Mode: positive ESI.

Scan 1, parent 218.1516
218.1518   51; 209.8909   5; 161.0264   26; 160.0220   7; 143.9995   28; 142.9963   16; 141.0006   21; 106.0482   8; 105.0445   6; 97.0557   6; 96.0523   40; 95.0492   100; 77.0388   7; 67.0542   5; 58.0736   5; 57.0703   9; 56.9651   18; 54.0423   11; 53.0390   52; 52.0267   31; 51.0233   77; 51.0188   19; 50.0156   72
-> Ion formula C12H21NNaO+; adduct and structure open. Another ion of the same compound would help confirm this. Estimated probability 0.97. It comes off at 9.5 min.
Fragment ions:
  218.1518 precursor
  95.0492 C6H7O+
  77.0388 C6H5+
  67.0542 C5H7+
  57.0703 C4H9+
  53.0390 C4H5+
  51.0233 C4H3+
  50.0156 C4H2+•

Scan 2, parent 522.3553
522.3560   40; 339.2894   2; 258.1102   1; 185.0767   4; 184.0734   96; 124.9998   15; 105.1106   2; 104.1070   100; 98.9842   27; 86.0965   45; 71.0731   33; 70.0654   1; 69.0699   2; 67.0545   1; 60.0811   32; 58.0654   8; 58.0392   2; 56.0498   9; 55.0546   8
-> Fragments are those of a lysophosphatidylcholine. Mass fits LPC 18:1, C26H52NO7P, as [M+H]+. It comes off at 9.6 min.
Fragment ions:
  522.3560 precursor
  184.0734 C5H15NO4P+
  124.9998 C2H6O4P+
  104.1070 C5H14NO+
  98.9842 H4O4P+
  86.0965 C5H12N+
  60.0811 C3H10N+
  58.0654 C3H8N+
  56.0498 C3H6N+
  55.0546 C4H7+

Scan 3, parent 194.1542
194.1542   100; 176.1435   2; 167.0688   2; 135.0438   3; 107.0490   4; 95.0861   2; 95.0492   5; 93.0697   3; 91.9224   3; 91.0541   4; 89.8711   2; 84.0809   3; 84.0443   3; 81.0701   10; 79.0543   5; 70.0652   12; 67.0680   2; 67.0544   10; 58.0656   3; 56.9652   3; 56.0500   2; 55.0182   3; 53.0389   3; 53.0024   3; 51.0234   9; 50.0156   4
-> Ion formula probably C12H20NO+. Estimated probability 0.75. It comes off at 9.6 min.
Fragment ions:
  194.1542 precursor
  176.1435 C12H18N+ loss of H2O
  107.0490 C7H7O+ loss of C5H13N
  95.0861 C7H11+ loss of C5H9NO
  95.0492 C6H7O+ loss of C6H13N
  93.0697 C7H9+
  91.0541 C7H7+
  84.0809 C5H10N+
  84.0443 C4H6NO+
  81.0701 C6H9+
  79.0543 C6H7+
  70.0652 C4H8N+
  67.0544 C5H7+
  58.0656 C3H8N+
  56.0500 C3H6N+
  55.0182 C3H3O+
  53.0389 C4H5+
  53.0024 C3HO+
  51.0234 C4H3+
  50.0156 C4H2+•

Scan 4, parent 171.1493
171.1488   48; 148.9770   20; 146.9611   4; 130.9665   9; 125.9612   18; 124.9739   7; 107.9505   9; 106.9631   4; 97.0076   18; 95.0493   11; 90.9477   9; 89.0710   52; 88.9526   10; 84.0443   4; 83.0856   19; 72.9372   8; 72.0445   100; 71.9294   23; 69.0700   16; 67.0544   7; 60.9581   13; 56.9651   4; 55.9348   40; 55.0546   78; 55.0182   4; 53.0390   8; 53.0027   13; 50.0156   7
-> C9H19N2O+; most likely C9H18N2O as [M+H]+. No structure assigned. Estimated probability 0.94. It comes off at 9.7 min.
Fragment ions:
  171.1488 precursor
  89.0710 C3H9N2O+ loss of C6H10
  83.0856 C6H11+ loss of C3H8N2O
  72.0445 C3H6NO+ loss of C6H13N
  69.0700 C5H9+
  67.0544 C5H7+
  55.0546 C4H7+
  53.0390 C4H5+
  53.0027 C3HO+
Ranked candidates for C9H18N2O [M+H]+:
  3-Cyclohexyl-1,1-dimethylurea, CN(C)C(=O)NC1CCCCC1 0.31
  N,N,4,4,6-pentamethyl-5,6-dihydro-1,3-oxazin-2-amine, CC1CC(C)(C)N=C(N(C)C)O1 0.03
  other 0.66

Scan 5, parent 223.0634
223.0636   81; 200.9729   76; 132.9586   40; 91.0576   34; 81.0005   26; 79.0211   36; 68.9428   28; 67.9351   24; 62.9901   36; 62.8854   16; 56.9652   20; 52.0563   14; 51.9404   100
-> No confident match or formula. It comes off at 9.7 min.

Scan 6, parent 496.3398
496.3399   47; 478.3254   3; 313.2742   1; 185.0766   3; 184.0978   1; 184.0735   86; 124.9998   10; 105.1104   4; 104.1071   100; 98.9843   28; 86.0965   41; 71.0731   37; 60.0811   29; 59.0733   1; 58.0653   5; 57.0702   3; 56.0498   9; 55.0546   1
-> Fragments are those of a lysophosphatidylcholine. Mass fits LPC 16:0, C24H50NO7P, as [M+H]+. Branching and the place of the chain on the backbone are not determined. It comes off at 9.7 min.
Fragment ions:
  496.3399 precursor
  184.0735 C5H15NO4P+
  124.9998 C2H6O4P+
  104.1071 C5H14NO+
  98.9843 H4O4P+
  86.0965 C5H12N+
  60.0811 C3H10N+
  58.0653 C3H8N+
  56.0498 C3H6N+

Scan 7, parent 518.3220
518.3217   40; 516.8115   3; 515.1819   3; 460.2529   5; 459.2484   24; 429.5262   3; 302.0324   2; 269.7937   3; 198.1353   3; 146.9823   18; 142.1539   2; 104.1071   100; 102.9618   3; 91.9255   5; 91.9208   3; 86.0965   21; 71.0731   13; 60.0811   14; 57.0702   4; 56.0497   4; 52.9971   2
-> C24H50NO7P, [M+Na]+: LPC 16:0 or an isomer (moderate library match). Class: lysophosphatidylcholine. It comes off at 9.7 min.
Fragment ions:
  518.3217 precursor
  459.2484 C21H41NaO7P+ loss of C3H9N
  146.9823 C2H5NaO4P+
  104.1071 C5H14NO+
  86.0965 C5H12N+
  60.0811 C3H10N+
  57.0702 C4H9+

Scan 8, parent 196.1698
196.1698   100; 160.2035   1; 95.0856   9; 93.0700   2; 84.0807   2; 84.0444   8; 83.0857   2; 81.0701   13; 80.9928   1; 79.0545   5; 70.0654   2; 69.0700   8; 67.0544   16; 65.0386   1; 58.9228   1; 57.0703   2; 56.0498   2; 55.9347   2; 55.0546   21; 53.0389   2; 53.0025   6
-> C12H22NO+; most likely C12H21NO as [M+H]+. No structure assigned. Estimated probability 0.74. It comes off at 9.7 min.
Fragment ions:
  196.1698 precursor
  95.0856 C7H11+
  93.0700 C7H9+
  84.0807 C5H10N+
  84.0444 C4H6NO+
  83.0857 C6H11+
  81.0701 C6H9+
  79.0545 C6H7+
  70.0654 C4H8N+
  69.0700 C5H9+
  67.0544 C5H7+
  65.0386 C5H5+
  57.0703 C4H9+
  56.0498 C3H6N+
  55.0546 C4H7+
  53.0389 C4H5+
  53.0025 C3HO+
Ranked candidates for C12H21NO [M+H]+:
  5-[(E)-oct-1-enyl]pyrrolidin-2-one, CCCCCCC=CC1CCC(=O)N1 0.16
  other 0.84

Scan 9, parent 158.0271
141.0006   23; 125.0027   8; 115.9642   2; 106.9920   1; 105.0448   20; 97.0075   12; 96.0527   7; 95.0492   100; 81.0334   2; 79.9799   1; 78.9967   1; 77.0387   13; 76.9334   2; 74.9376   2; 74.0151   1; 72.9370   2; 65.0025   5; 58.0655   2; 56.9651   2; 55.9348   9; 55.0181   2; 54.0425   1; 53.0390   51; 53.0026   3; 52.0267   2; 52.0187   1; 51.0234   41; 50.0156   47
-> [M+H]+ of C6H7NO2S. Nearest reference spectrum Benzenesulfonamide, NS(=O)(=O)c1ccccc1; the fit is partial, so an isomer is as likely. It comes off at 9.7 min.
Fragment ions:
  95.0492 C6H7O+ loss of HNOS
  81.0334 C5H5O+ loss of CH3NOS
  77.0387 C6H5+ loss of H3NO2S
  65.0025 C4HO+ loss of C2H7NOS
  55.0181 C3H3O+
  53.0390 C4H5+
  51.0234 C4H3+
  50.0156 C4H2+•

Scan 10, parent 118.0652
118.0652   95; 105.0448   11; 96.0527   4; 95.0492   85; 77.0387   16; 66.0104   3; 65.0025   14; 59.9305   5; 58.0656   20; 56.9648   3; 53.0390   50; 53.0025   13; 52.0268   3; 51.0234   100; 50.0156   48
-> Ion formula C8H8N+; adduct and structure open. Estimated probability 0.99. It comes off at 9.9 min.
Fragment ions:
  118.0652 precursor
  77.0387 C6H5+ loss of C2H3N
  53.0390 C4H5+ loss of C4H3N
  51.0234 C4H3+ loss of C4H5N
  50.0156 C4H2+•

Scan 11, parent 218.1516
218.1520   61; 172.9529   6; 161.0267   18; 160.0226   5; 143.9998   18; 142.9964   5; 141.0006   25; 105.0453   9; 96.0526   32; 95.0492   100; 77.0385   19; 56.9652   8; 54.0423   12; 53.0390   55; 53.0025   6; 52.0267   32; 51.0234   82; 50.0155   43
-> Ion formula C12H21NNaO+; adduct and structure open. Another ion of the same compound would help confirm this. Estimated probability 0.97. It comes off at 9.9 min.
Fragment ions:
  218.1520 precursor
  95.0492 C6H7O+
  77.0385 C6H5+
  53.0390 C4H5+
  53.0025 C3HO+
  51.0234 C4H3+
  50.0155 C4H2+•

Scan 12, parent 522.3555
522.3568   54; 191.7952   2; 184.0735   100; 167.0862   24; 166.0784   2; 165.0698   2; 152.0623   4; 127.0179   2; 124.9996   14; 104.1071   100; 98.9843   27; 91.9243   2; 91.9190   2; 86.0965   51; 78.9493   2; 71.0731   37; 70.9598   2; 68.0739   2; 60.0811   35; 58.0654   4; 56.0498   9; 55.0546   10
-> lysophosphatidylcholine; LPC 18:1; C26H52NO7P; [M+H]+. It comes off at 9.9 min.
Fragment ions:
  522.3568 precursor
  184.0735 C5H15NO4P+
  167.0862 C13H11+
  124.9996 C2H6O4P+
  104.1071 C5H14NO+
  98.9843 H4O4P+
  86.0965 C5H12N+
  60.0811 C3H10N+
  58.0654 C3H8N+
  56.0498 C3H6N+
  55.0546 C4H7+

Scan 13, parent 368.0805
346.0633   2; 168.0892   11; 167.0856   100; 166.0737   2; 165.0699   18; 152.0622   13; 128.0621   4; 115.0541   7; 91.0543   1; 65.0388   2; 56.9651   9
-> No annotation. It comes off at 10.0 min.

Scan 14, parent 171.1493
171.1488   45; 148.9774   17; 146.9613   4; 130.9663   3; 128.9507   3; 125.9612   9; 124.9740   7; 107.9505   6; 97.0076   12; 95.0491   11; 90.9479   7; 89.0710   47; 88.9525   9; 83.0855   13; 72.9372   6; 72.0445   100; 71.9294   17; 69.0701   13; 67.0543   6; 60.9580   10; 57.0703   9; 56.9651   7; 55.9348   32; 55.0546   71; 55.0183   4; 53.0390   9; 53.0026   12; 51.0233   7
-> C9H19N2O+; most likely C9H18N2O as [M+H]+. No structure assigned. Estimated probability 0.95. It comes off at 10.0 min.
Fragment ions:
  171.1488 precursor
  89.0710 C3H9N2O+ loss of C6H10
  83.0855 C6H11+ loss of C3H8N2O
  72.0445 C3H6NO+ loss of C6H13N
  69.0701 C5H9+
  67.0543 C5H7+
  57.0703 C4H9+
  55.0546 C4H7+
  53.0390 C4H5+
  53.0026 C3HO+
  51.0233 C4H3+
Ranked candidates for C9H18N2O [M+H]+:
  3-Cyclohexyl-1,1-dimethylurea, CN(C)C(=O)NC1CCCCC1 0.31
  N,N,4,4,6-pentamethyl-5,6-dihydro-1,3-oxazin-2-amine, CC1CC(C)(C)N=C(N(C)C)O1 0.03
  other 0.66

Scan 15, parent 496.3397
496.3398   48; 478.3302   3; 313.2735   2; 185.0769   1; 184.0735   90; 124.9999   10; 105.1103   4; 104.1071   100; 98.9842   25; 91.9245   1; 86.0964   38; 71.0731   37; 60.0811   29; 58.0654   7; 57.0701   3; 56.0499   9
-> Fragments are those of a lysophosphatidylcholine. Mass fits LPC 16:0, C24H50NO7P, as [M+H]+. It comes off at 10.1 min.
Fragment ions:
  496.3398 precursor
  184.0735 C5H15NO4P+
  124.9999 C2H6O4P+
  104.1071 C5H14NO+
  98.9842 H4O4P+
  86.0964 C5H12N+
  60.0811 C3H10N+
  58.0654 C3H8N+
  56.0499 C3H6N+

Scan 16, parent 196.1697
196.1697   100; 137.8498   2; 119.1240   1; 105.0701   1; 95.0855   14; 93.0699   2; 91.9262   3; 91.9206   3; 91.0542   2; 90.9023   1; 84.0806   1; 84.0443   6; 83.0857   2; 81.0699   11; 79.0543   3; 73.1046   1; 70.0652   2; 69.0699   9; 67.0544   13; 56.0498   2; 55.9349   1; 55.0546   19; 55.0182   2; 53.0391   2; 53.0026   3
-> C12H22NO+; most likely C12H21NO as [M+H]+. No structure assigned. Estimated probability 0.74. It comes off at 10.1 min.
Fragment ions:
  196.1697 precursor
  105.0701 C8H9+ loss of C4H13NO
  95.0855 C7H11+
  93.0699 C7H9+
  91.0542 C7H7+
  84.0806 C5H10N+
  84.0443 C4H6NO+
  83.0857 C6H11+
  81.0699 C6H9+
  79.0543 C6H7+
  70.0652 C4H8N+
  69.0699 C5H9+
  67.0544 C5H7+
  56.0498 C3H6N+
  55.0546 C4H7+
  55.0182 C3H3O+
  53.0391 C4H5+
  53.0026 C3HO+
Ranked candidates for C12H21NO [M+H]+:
  5-[(E)-oct-1-enyl]pyrrolidin-2-one, CCCCCCC=CC1CCC(=O)N1 0.16
  other 0.84

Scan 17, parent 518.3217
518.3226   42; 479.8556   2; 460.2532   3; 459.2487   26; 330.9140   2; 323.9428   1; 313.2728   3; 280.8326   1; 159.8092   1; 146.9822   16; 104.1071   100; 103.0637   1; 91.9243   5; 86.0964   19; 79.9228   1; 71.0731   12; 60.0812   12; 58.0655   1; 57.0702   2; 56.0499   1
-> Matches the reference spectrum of LPC 16:0: C24H50NO7P, ion [M+Na]+. (lysophosphatidylcholine). It comes off at 10.1 min.
Fragment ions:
  518.3226 precursor
  459.2487 C21H41NaO7P+ loss of C3H9N
  313.2728 C19H37O3+
  146.9822 C2H5NaO4P+
  104.1071 C5H14NO+
  86.0964 C5H12N+
  60.0812 C3H10N+
  57.0702 C4H9+

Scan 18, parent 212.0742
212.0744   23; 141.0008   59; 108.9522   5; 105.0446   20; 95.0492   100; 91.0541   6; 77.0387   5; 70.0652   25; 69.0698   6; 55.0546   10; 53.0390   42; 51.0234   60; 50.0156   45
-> Ion formula probably C10H14NO2S+. Estimated probability 0.54. It comes off at 10.1 min.
Fragment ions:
  212.0744 precursor
  141.0008 C6H5O2S+ loss of C4H9N
  95.0492 C6H7O+
  91.0541 C7H7+
  77.0387 C6H5+
  70.0652 C4H8N+
  69.0698 C5H9+
  55.0546 C4H7+
  53.0390 C4H5+
  51.0234 C4H3+
  50.0156 C4H2+•
Ranked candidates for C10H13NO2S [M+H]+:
  1-(benzenesulfonyl)pyrrolidine, O=S(=O)(c1ccccc1)N1CCCC1 0.44
  other 0.56

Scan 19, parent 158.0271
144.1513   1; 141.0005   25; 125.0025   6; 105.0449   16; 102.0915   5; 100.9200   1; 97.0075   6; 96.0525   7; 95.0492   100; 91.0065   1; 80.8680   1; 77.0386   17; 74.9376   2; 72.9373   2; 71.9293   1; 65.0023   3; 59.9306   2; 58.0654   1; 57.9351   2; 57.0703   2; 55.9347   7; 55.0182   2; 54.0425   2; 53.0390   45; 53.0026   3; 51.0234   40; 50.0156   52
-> Formula C6H7NO2S, ion [M+H]+. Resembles Benzenesulfonamide (NS(=O)(=O)c1ccccc1) but not peak for peak; possibly an isomer. It comes off at 10.1 min.
Fragment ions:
  95.0492 C6H7O+ loss of HNOS
  77.0386 C6H5+ loss of H3NO2S
  65.0023 C4HO+ loss of C2H7NOS
  55.0182 C3H3O+
  53.0390 C4H5+
  51.0234 C4H3+
  50.0156 C4H2+•

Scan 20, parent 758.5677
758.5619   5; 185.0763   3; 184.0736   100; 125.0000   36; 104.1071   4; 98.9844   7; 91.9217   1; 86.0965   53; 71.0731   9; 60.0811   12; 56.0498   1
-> Level 3: PC 34:2 | C42H80NO8P | [M+H]+. Only the total of carbons and double bonds is known. It comes off at 10.2 min.
Fragment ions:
  758.5619 precursor
  184.0736 C5H15NO4P+
  125.0000 C2H6O4P+
  98.9844 H4O4P+
  86.0965 C5H12N+
  60.0811 C3H10N+

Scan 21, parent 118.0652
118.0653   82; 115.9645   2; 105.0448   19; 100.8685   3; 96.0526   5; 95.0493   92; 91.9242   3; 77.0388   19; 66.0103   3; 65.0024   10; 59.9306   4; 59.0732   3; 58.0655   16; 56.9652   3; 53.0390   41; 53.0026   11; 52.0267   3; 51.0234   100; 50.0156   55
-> Ion formula C8H8N+; adduct and structure open. Estimated probability 0.99. It comes off at 10.3 min.
Fragment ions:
  118.0653 precursor
  77.0388 C6H5+ loss of C2H3N
  53.0390 C4H5+ loss of C4H3N
  51.0234 C4H3+ loss of C4H5N
  50.0156 C4H2+•

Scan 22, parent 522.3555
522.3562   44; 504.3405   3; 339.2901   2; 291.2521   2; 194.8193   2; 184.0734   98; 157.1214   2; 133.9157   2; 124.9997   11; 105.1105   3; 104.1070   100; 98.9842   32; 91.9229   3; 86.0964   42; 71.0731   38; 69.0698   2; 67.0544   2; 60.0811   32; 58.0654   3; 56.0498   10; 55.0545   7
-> Lipid: LPC 18:1 (C26H52NO7P, [M+H]+). It comes off at 10.3 min.
Fragment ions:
  522.3562 precursor
  184.0734 C5H15NO4P+
  124.9997 C2H6O4P+
  104.1070 C5H14NO+
  98.9842 H4O4P+
  86.0964 C5H12N+
  60.0811 C3H10N+
  56.0498 C3H6N+
  55.0545 C4H7+

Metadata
Organism: Homo sapiens
Mass spectrometer: Q Exactive
Clinical group: first episode psychosis
Material: plasma
Title: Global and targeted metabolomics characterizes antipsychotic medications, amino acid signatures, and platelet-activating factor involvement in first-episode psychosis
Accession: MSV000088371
